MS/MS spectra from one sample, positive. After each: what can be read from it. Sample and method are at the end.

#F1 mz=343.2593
- 57.070(13) <C4H9+>
- 74.097(100) <C4H12N+>
- 94.092(5)
- 121.065(10) <C8H9O+>
- 229.155(4)
- 252.160(6)
- 299.299(5)
Interpretation: Composition C18H35N2O4+; not identified further. Eluted at 3.2 min.

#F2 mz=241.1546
- 55.055(7) <C4H7+>
- 56.965(37)
- 58.066(8) <C3H8N+>
- 70.066(6) <C4H8N+>
- 74.061(11) <C3H8NO+>
- 82.065(7) <C5H8N+>
- 83.050(14) <C5H7O+>
- 84.081(16) <C5H10N+>
- 96.081(6) <C6H10N+>
- 100.076(100) <C5H10NO+>
- 108.081(10) <C7H10N+>
- 125.107(7) <C7H13N2+>
- 126.091(36) <C7H12NO+>
- 127.039(7) <C6H7O3+>
- 128.047(6)
- 147.033(21)
- 149.022(13)
- 165.043(13)
- 167.070(7) <C9H11O3+ (C3H10N2 lost)>
- 169.097(48) <C8H13N2O2+ (C4H8O lost)>
- 177.063(9)
- 187.003(43)
- 195.064(6)
- 205.013(36)
- 223.087(7)
- 223.121(7)
- 223.144(6) <C12H19N2O2+ (H2O lost)>
- 241.154(64) <C12H21N2O3+ precursor>
Interpretation: Composition C12H21N2O3+; not identified further. Eluted at 0.3 min.

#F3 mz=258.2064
- 57.034(51) <C3H5O+>
- 69.070(17) <C5H9+>
- 109.101(6) <C8H13+>
- 126.127(5)
- 127.112(79) <C8H15O+>
- 144.138(100) <C8H18NO+>
- 170.117(8) <C9H16NO2+ (C5H12O lost)>
- 240.194(19)
- 258.205(13) <C14H28NO3+ precursor>
Interpretation: Ion C14H28NO3+, likely [M+H]+ of C14H27NO3; structure open. Eluted at 3.5 min.

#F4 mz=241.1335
- 59.943(3)
- 60.971(2)
- 113.127(3)
- 181.076(5) <C12H9N2+ (C3H8O lost)>
- 182.084(12) <C12H10N2+•>
- 194.945(5)
- 223.123(32) <C15H15N2+ (H2O lost)>
- 241.134(100) <C15H17N2O+ precursor>
Interpretation: Ion C15H17N2O+, likely [M+H]+ of C15H16N2O; structure open. Eluted at 2.0 min.
Chance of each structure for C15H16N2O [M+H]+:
- CC(O)CCc1nccc2c1[nH]c1ccccc12 (in silico): 5%
- 4-(9H-pyrido[3,4-b]indol-1-yl)butan-1-ol, OCCCCc1nccc2c1[nH]c1ccccc12: 4%
- 2-methyl-3-(9H-pyrido[3,4-b]indol-1-yl)propan-1-ol, CC(CO)Cc1nccc2c1[nH]c1ccccc12: 4%
- other: 87%

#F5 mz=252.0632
- 53.942(5)
- 69.071(6)
- 89.912(6)
- 121.065(100) <C8H9O+>
- 127.859(6)
- 138.091(24)
- 144.961(7)
- 222.107(22)
- 234.112(7)
Interpretation: Ion C13H11NNaO3+, likely [M+Na]+ of C13H11NO3; structure open. This ion alone may not settle the call. Eluted at 3.2 min.

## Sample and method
Listed for the study as a whole: Botrytis cinerea, Bacillus subtilis
Instrument: Q Exactive HF
Method: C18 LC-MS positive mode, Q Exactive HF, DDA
Data set: Botrytis-Bacillus - Interaction
